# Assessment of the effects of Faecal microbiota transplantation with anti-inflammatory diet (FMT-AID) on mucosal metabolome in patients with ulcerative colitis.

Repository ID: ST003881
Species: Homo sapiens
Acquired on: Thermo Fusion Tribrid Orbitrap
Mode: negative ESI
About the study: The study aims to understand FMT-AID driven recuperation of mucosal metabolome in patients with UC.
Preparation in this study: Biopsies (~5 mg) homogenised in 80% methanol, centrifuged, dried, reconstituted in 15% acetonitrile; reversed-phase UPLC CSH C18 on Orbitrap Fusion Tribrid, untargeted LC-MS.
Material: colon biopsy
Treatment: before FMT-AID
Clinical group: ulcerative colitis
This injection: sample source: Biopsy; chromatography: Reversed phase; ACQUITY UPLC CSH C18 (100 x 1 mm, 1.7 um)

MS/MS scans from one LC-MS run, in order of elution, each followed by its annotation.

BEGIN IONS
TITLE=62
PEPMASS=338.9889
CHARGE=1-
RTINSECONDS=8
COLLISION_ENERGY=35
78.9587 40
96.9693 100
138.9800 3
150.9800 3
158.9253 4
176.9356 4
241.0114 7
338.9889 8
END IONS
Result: Likely formula C6H14O12P2 ([M-H]-, ion C6H13O12P2-).
Candidates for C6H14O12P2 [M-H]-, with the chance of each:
  0.30 Fosfructose, O=P(O)(O)OCC1OC(O)(COP(=O)(O)O)C(O)C1O
  0.14 1,6-di-O-phosphono-fructose, O=C(COP(=O)(O)O)C(O)C(O)C(O)COP(=O)(O)O
  0.13 Fructose 2,6-bisphosphate, O=P(O)(O)OCC1OC(CO)(OP(=O)(O)O)C(O)C1O
  0.43 other
Assigned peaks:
  338.9889 C6H13O12P2- (precursor)
  241.0114 C6H10O8P- loss of H3PO4
  96.9693 H2O4P-
  78.9587 O3P-

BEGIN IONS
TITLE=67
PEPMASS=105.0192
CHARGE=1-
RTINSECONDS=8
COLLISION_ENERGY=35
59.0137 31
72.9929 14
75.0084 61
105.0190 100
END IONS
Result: The ion is C3H5O4-.
Assigned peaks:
  105.0190 C3H5O4- (precursor)
  75.0084 C2H3O3- loss of CH2O
  72.9929 C2HO3- loss of CH4O
  59.0137 C2H3O2- loss of CH2O2

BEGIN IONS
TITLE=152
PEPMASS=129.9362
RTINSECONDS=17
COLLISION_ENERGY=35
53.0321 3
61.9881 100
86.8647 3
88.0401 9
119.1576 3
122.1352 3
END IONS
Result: Not annotated.
